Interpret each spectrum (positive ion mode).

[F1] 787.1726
331.083 100 C17H15O7+
332.086 15
177.057 13
207.067 6
137.060 4
333.088 4
97.029 4
271.060 3
105.038 3
387.147 3
507.113 3
167.072 3
191.071 3
441.249 3
263.058 3
281.067 2
147.044 2
178.058 2
Result: Composition C36H35O20+; not identified further. Class: Flavonoids. Confidence 0.95. Eluted at 4.1 min.

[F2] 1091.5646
457.369 100 C30H49O3+
439.359 93 C30H47O2+
421.348 54 C30H45O+
458.373 33
440.363 26
422.352 15
141.019 14 C6H5O4+
129.056 14 C6H9O3+
147.065 14 C6H11O4+
473.327 13 C29H45O5+
615.391 11 C36H55O8+
589.412 10
163.062 10
159.030 9 C6H7O5+
571.404 9
279.110 8 C11H19O8+
203.180 8 C15H23+
381.314 8
Result: Ion C53H87O23+, likely [M+H]+ of C53H86O23; structure open. Confidence 0.97. Eluted at 4.2 min.
Ranked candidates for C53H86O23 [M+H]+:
  0.16 Kudzusaponin SA3, CC1OC(OC2C(OC3C(OC4CCC5(C)C(CCC6(C)C5CC=C5C7CC(C)(C)C(O)C(OC8OCC(O)C(O)C8O)C7(C)CCC56C)C4(C)CO)OC(C(=O)O)C(O)C3O)OC(CO)C(O)C2O)C(O)C(O)C1O
  0.84 something else

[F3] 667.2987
337.120 100 C19H17N2O4+
338.126 56 C16H20NO7+
478.199 48 C26H28N3O6+
510.226 36 C27H32N3O7+
615.246 35 C33H35N4O8+ loss of CH8O2
474.170 32
369.146 28 C20H21N2O5+
452.220 27 C25H30N3O5+
475.176 27 C28H27O7+
339.135 23 C19H19N2O4+
313.119 20 C17H17N2O4+
303.134 20 C16H19N2O4+
204.066 18 C11H10NO3+
476.179 17 C23H28N2O9+•
311.140 17 C18H19N2O3+
635.271 16
479.203 16
371.162 16 C20H23N2O5+
Result: Ion C34H43N4O10+, likely [M+H]+ of C34H42N4O10; structure open. Class: Tetrapyrroles and derivatives. Confidence 0.91. Eluted at 3.7 min.
Ranked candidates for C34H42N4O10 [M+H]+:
  0.16 COC(=O)C1C(=O)c2c([nH]c(CC3NC(=O)C(C)=C3CCO)c2C)C1c1[nH]c(CC2NC(=O)C(C(O)CO)=C2C)c(C)c1CCC(=O)O (in silico)
  0.84 something else

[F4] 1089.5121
457.332 100 C29H45O4+
458.338 29
439.321 22
279.108 16 C11H19O8+
225.077 11 C11H13O5+
440.324 10
393.319 9
147.066 8 C6H11O4+
411.324 8
455.317 8
421.313 8 C29H41O2+
129.055 7 C6H9O3+
243.090 7
503.337 7 C30H47O6+
97.028 6 C5H5O2+
111.045 5 C6H7O2+
631.388 5 C36H55O9+
247.168 5
Result: [M+H]+ of C52H80O24. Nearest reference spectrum 3-GluA-28-Xyl(1-4)Rha(1-2)Ara Medicagenic acid (NMR), CC1OC(OC2C(OC(=O)C34CCC(C)(C)CC3C3=CCC5C6(C)CC(O)C(OC7OC(C(=O)O)C(O)C(O)C7O)C(C)(C(=O)O)C6CCC5(C)C3(C)CC4)OCC(O)C2O)C(O)C(O)C1OC1OCC(O)C(O)C1O; the fit is partial, so an isomer is as likely. (Lipids and lipid-like molecules / Prenol lipids). Eluted at 4.5 min.

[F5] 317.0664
302.043 100 C15H10O7+•
317.067 92 C16H13O7+ precursor
274.048 43 C14H10O6+•
303.047 15
275.050 6
315.087 3
Result: Composition C16H13O7+; not identified further. Class: Flavonoids. Confidence 1.00. Eluted at 4.2 min.

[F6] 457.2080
133.102 100 C10H13+
137.097 81 C9H13O+
191.143 51 C13H19O+
209.153 31
149.132 22 C11H17+
121.102 19 C9H13+
151.112 18 C10H15O+
165.128 17 C11H17O+
135.082 15 C9H11O+
343.084 15
107.086 14 C8H11+
173.134 14 C13H17+
109.066 14 C7H9O+
135.117 13 C10H15+
331.083 12
177.055 12 C10H9O3+
163.147 11
130.087 11
Result: Ion C22H33O10+, likely [M+H]+ of C22H32O10; structure open. Class: Fatty Acyls. Confidence 0.93. Eluted at 3.8 min.
Ranked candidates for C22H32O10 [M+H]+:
  0.19 CC1=CC(=O)CC(C)(C)C1C=CC(C)OC1OC(COC(=O)CC(=O)O)C(O)C(O)C1O (in silico)
  0.81 something else

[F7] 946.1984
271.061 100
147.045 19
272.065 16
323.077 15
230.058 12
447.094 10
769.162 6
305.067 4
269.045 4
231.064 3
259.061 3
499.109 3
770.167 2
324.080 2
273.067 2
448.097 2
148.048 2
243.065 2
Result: No annotation. Eluted at 3.5 min.

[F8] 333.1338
123.045 100 C7H7O2+
315.052 97
331.083 72
182.059 61 C9H10O4+•
191.071 44 C11H11O3+
197.081 33 C10H13O4+
316.057 32
163.075 29 C10H11O2+
270.053 27
137.061 24 C8H9O2+
192.080 21 C11H12O3+•
121.103 17
167.070 16 C9H11O3+
167.034 14 C8H7O4+
301.042 13
153.055 13 C8H9O3+
176.046 12
107.085 11 C8H11+
Result: Ion C18H21O6+, likely [M+H]+ of C18H20O6; structure open. Confidence 0.95. Eluted at 4.8 min.
Ranked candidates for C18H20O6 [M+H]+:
  0.06 COc1cc(C2COc3cc(O)ccc3C2)c(O)c(OC)c1OC
  0.06 Lonchocarpan, COc1cc(O)c(OC)c(OC)c1C1COc2cc(O)ccc2C1
  0.05 5'-Hydroxy-3'-methoxysativan, COc1c(O)cc(C2COc3cc(O)ccc3C2)c(OC)c1OC
  0.83 something else

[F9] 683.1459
331.082 100 C17H15O7+
319.129 32
301.119 24
332.085 18
320.132 5
337.140 5
302.122 4
259.108 4
683.146 4 C29H31O19+ precursor
204.066 3
333.087 3
507.114 2
Result: Composition C29H31O19+; not identified further. Class: Flavonoids. Confidence 1.00. Eluted at 3.4 min.

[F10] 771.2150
207.066 100 C11H11O4+
175.040 17 C10H7O3+
301.072 16 C16H13O6+
208.069 15
369.118 15 C17H21O9+
705.181 15
651.170 10
735.194 9 C37H35O16+ loss of 2 H2O
615.148 8
367.082 8 C20H15O7+
706.185 7
681.183 7 C34H33O15+ loss of C3H6O3
337.069 7
391.082 6 C22H15O7+
585.142 6
753.199 6
633.162 6 C33H29O13+
463.124 6 C22H23O11+
Result: Composition C37H39O18+; not identified further. Confidence 1.00. Eluted at 3.5 min.

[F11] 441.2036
177.055 100 C10H9O3+
145.029 34 C9H5O2+
439.232 16
178.058 10
265.155 9 C14H21N2O3+
117.035 6 C8H5O+
146.035 4
158.083 4
149.061 3 C9H9O2+
248.133 3
136.061 2
133.100 2
157.102 2
187.151 2
118.087 2
144.102 2
Result: Formula C24H28N2O6, ion [M+H]+. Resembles Diferuloyl putrescine (C(=O)(C=Cc1ccc(O)c(OC)c1)NCCCCNC(=O)C=Cc1ccc(O)c(OC)c1) but not peak for peak; possibly an isomer. Compound class: Phenols. Eluted at 4.2 min.

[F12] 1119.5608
453.338 100 C30H45O3+
471.348 57 C30H47O4+
454.341 29
435.326 28 C30H43O2+
147.066 24 C6H11O4+
129.055 23 C6H9O3+
472.352 20
141.019 15 C6H5O4+
455.348 11
407.332 11 C29H43O+
599.397 10
436.331 10
159.030 9 C6H7O5+
413.305 9
163.061 9 C6H11O5+
305.088 8 C12H17O9+
425.340 8
293.123 8 C12H21O8+
Result: Ion C54H87O24+, likely [M+H]+ of C54H86O24; structure open. Class: Prenol lipids. Confidence 0.94. Eluted at 4.2 min.

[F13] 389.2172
149.097 100 C10H13O+
191.144 74 C13H19O+
209.155 60 C13H21O2+
151.113 46 C10H15O+
163.148 45
121.102 40 C9H13+
173.133 35 C13H17+
149.133 34 C11H17+
107.086 34 C8H11+
133.101 27 C10H13+
135.081 22 C9H11O+
137.097 22 C9H13O+
153.092 21 C9H13O2+
121.065 20 C8H9O+
131.086 19 C10H11+
128.070 18
109.101 17 C8H13+
147.117 16 C11H15+
Result: Ion C19H33O8+, likely [M+H]+ of C19H32O8; structure open. Class: Fatty Acyls. Confidence 0.96. Eluted at 3.1 min.

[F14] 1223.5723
473.325 100
279.109 81 C11H19O8+
243.086 38 C11H15O6+
455.317 37 C29H43O4+
474.330 34
225.077 32 C11H13O5+
147.067 26 C6H11O4+
501.318 25
265.091 21
229.071 20 C10H13O6+
437.311 18
133.050 18 C5H9O4+
519.324 16
111.045 14 C6H7O2+
129.056 14 C6H9O3+
309.120 14 C12H21O9+
295.103 14 C11H19O9+
273.098 13 C12H17O7+
Result: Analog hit: a known compound | CC1OC(OC2C(OC(=O)C34CCC(C)(C)CC3C3=CCC5C6(C)CC(O)C(OC7OC(CO)C(O)C(O)C7OC7OCC(O)C(O)C7O)C(C)(C(=O)O)C6CCC5(C)C3(C)CC4)OCC(O)C2O)C(O)C(O)C1OC1OCC(O)C(O)C1O | [M+H]+ | delta +15.9949 | +O. Ion C57H91O28+, neutral C57H90O28. Most simply an extra oxygen (hydroxylated or oxidized form), position undetermined. Treat the relationship as a lead only. Eluted at 4.3 min.

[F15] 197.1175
133.101 100 C10H13+ loss of CH2O2 + H2O
105.071 82 C8H9+ loss of C3H8O3
91.055 56 C7H7+
107.086 47 C8H11+ loss of C3H6O3
179.107 35 C11H15O2+ loss of H2O
161.096 25 C11H13O+ loss of 2 H2O
93.070 14 C7H9+
135.117 13 C10H15+ loss of CH2O3
119.086 11 C9H11+ loss of C2H6O3
146.074 9
117.070 9 C9H9+ loss of C2H8O3
79.055 9 C6H7+
95.050 9 C6H7O+
131.086 8 C10H11+ loss of CH6O3
134.105 8
109.064 7 C7H9O+ loss of C4H8O2
115.055 7 C9H7+ loss of C2H10O3
109.103 7
Result: C11H16O3, seen as [M+H]+. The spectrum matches Loliolide, CC1(C)CC(O)CC2(C)OC(=O)C=C12 (MSI level 2). Class: Organoheterocyclic compounds > Benzofurans. Eluted at 3.1 min.

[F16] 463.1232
287.056 100 C15H11O6+
343.083 40 C18H15O7+
313.071 39 C17H13O6+
303.052 19 C15H11O7+
409.094 14 C22H17O8+ loss of 3 H2O
288.060 13
136.063 11
367.080 11
379.081 11
427.104 10 C22H19O9+ loss of 2 H2O
314.077 10
353.103 9 C20H17O6+
391.088 9
127.039 7 C6H7O3+
344.082 7
339.093 7
117.072 7
137.058 7
Result: Composition C22H23O11+; not identified further. Class: Flavonoids. Confidence 0.98. Eluted at 3.5 min.

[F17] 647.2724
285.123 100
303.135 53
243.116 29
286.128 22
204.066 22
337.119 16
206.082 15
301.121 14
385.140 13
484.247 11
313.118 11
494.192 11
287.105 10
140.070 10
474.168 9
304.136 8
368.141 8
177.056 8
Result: No annotation. Eluted at 4.2 min.

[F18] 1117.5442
307.103 100 C12H19O9+
163.061 96 C6H11O5+
437.342 95 C30H45O2+
145.050 83 C6H9O4+
455.354 82 C30H47O3+
409.348 65 C29H45O+
127.039 40 C6H7O3+
456.357 36
289.093 34 C12H17O8+
438.346 32
271.083 24 C12H15O7+
203.180 23 C15H23+
410.352 22
189.163 21
207.176 14 C14H23O+
425.344 14 C29H45O2+
205.070 12
187.060 12 C8H11O5+
Result: Composition C54H85O24+; not identified further. Class: Prenol lipids. Confidence 0.99. Eluted at 4.8 min.

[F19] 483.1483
335.148 100 C16H24NaO6+
483.151 71 C20H28NaO12+ precursor
158.119 57
275.126 50 C14H20NaO4+
379.139 49
231.137 24 C13H20NaO2+
439.158 24 C19H28NaO10+ loss of CO2
336.150 18
291.160 17 C17H23O4+
127.001 15 C3H4NaO4+
380.141 15
397.149 15 C17H26NaO9+ loss of C3H2O3
293.141 11
144.105 10
353.153 10
119.087 9
276.132 9
133.102 9 C10H13+
Result: Ion C20H28NaO12+, likely [M+Na]+ of C20H28O12; structure open. Confidence 0.91. Eluted at 4.0 min.

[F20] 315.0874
315.087 100 C17H15O6+ precursor
300.063 89 C16H12O6+•
299.056 29 C16H11O6+ loss of CH4
302.043 21
167.035 16 C8H7O4+
153.055 14 C8H9O3+
283.060 12
301.066 12
255.066 11 C15H11O4+ loss of C2H4O2
274.048 9 C14H10O6+•
244.072 8
166.026 7
243.064 7
272.067 6
259.097 6 C15H15O4+ loss of C2O2
138.032 6
268.038 6
271.061 6 C15H11O5+ loss of C2H4O
Result: Ion C17H15O6+, likely [M+H]+ of C17H14O6; structure open. Class: Isoflavonoids. Confidence 0.99. Eluted at 4.2 min.

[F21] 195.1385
91.055 100 C7H7+
81.071 66 C6H9+
93.071 54 C7H9+
107.087 50 C8H11+ loss of C4H8O2
105.071 46 C8H9+ loss of C4H10O2
79.055 43 C6H7+
131.085 34 C10H11+ loss of C2H8O2
95.087 29 C7H11+
133.103 26 C10H13+ loss of C2H6O2
107.050 23 C7H7O+ loss of C5H12O
135.045 17
67.055 17 C5H7+
77.039 13 C6H5+
129.070 13 C10H9+ loss of C2H10O2
135.120 12
119.087 11
115.054 11 C9H7+ loss of C3H12O2
110.975 11
Result: Composition C12H19O2+; not identified further. Confidence 1.00. Eluted at 4.7 min.

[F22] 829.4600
437.342 100 C30H45O2+
455.353 97 C30H47O3+
473.362 92
141.019 66 C6H5O4+
425.343 45 C29H45O2+
474.367 36
456.358 33
438.347 33
419.331 30 C30H43O+
203.180 28 C15H23+
189.163 27
149.134 27 C11H17+
201.165 24 C15H21+
215.180 23 C16H23+
175.149 22 C13H19+
249.185 21 C16H25O2+
426.346 19
177.165 19 C13H21+
Result: Ion C42H69O16+, likely [M+H]+ of C42H68O16; structure open. Confidence 0.95. Eluted at 4.4 min.

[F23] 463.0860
287.055 100 C15H11O6+
288.059 18
303.051 10 C15H11O7+
289.062 3
Result: Composition C21H19O12+; not identified further. Class: Flavonoids. Confidence 0.99. Eluted at 3.4 min.
Ranked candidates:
  0.10 O=C(O)C1OC(Oc2cc3c(O)cc(O)cc3[o+]c2-c2ccc(O)c(O)c2)C(O)C(O)C1O as [M]+
  0.05 O=C(O)C1OC(Oc2cc(O)c3cc(O)c(-c4ccc(O)c(O)c4)[o+]c3c2)C(O)C(O)C1O as [M]+
  0.04 Luteolin 7-glucuronide, O=C(O)C1OC(Oc2cc(O)c3c(=O)cc(-c4ccc(O)c(O)c4)oc3c2)C(O)C(O)C1O as [M+H]+
  0.81 something else

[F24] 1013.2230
331.083 100 C17H15O7+
507.115 72 C23H23O13+
508.119 19
332.086 18
509.120 4
333.089 3
Result: Composition C46H45O26+; not identified further. Confidence 0.96. Eluted at 3.7 min.

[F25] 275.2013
105.070 100 C8H9+
133.102 75 C10H13+
119.086 74 C9H11+
91.055 52 C7H7+
147.117 40 C11H15+
131.087 39 C10H11+
275.201 35 C18H27O2+ precursor
145.102 34 C11H13+
117.071 33 C9H9+
93.070 29 C7H9+
159.117 21 C12H15+
273.064 19
107.087 18 C8H11+
79.056 15
134.106 14
95.087 14 C7H11+
81.071 14 C6H9+
149.095 12
Result: Composition C18H27O2+; not identified further. Class: Fatty Acyls. Confidence 1.00. Eluted at 4.5 min.

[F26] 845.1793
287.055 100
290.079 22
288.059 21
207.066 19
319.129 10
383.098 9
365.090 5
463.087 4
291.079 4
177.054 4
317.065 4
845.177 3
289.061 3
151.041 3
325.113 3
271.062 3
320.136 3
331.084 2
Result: Not annotated. Eluted at 3.5 min.

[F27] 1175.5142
457.333 100 C29H45O4+
458.336 42
439.322 36 C29H43O3+
263.040 25 C9H11O9+
279.107 17
747.362 15 C39H55O14+
393.317 14 C28H41O+
421.314 13
203.180 10 C15H23+
440.325 10
411.326 10 C28H43O2+
423.359 10
395.334 9 C28H43O+
147.066 8 C6H11O4+
485.326 8 C30H45O5+
413.343 7 C28H45O2+
503.336 7
111.044 7 C6H7O2+
Result: CC1OC(OC2C(OC(=O)C34CCC(C)(C)CC3C3=CCC5C6(C)CC(O)C(OC7OC(C(=O)O)C(O)C(OC(=O)CC(=O)O)C7O)C(C)(C(=O)O)C6CCC5(C)C3(C)CC4)OCC(O)C2O)C(O)C(O)C1OC1OCC(O)C(O)C1O or a close isomer (C55H82O27, [M+H]+). Confidence 0.92. Eluted at 4.7 min.
Ranked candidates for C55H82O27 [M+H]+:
  0.92 CC1OC(OC2C(OC(=O)C34CCC(C)(C)CC3C3=CCC5C6(C)CC(O)C(OC7OC(C(=O)O)C(O)C(OC(=O)CC(=O)O)C7O)C(C)(C(=O)O)C6CCC5(C)C3(C)CC4)OCC(O)C2O)C(O)C(O)C1OC1OCC(O)C(O)C1O
  0.08 something else

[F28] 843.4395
469.333 100 C30H45O4+
487.343 49 C30H47O5+
470.336 35
441.337 34 C29H45O3+
451.322 33 C30H43O3+
141.019 33 C6H5O4+
423.328 24 C29H43O2+
439.322 24 C29H43O3+
457.334 15 C29H45O4+
488.346 15
203.180 14 C15H23+
407.331 13
411.291 13 C27H39O3+
189.164 12 C14H21+
163.062 12 C6H11O5+
149.133 12 C11H17+
395.332 11 C28H43O+
177.164 11 C13H21+
Result: Ion C42H67O17+, likely [M+H]+ of C42H66O17; structure open. Confidence 0.90. Eluted at 4.4 min.

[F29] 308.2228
308.223 100 C18H30NO3+ precursor
290.213 79 C18H28NO2+ loss of H2O
262.218 15 C17H28NO+ loss of CH2O2
179.131 11 C11H17NO+•
291.216 10
136.076 10 C8H10NO+
192.141 7
122.061 6 C7H8NO+
123.069 5
121.102 4 C9H13+
306.208 4
177.056 3
178.123 3 C11H16NO+
107.086 3
147.118 3
91.054 3
263.221 3
145.101 3
Result: Ion C18H30NO3+, likely [M+H]+ of C18H29NO3; structure open. Confidence 0.96. Eluted at 4.3 min.

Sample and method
Study organism: Rhinoceros
Mass spectrometer: maXis
Preparation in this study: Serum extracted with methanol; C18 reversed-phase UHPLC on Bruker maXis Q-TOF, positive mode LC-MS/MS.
Study: SD Zoo - Rhino serum - 2020
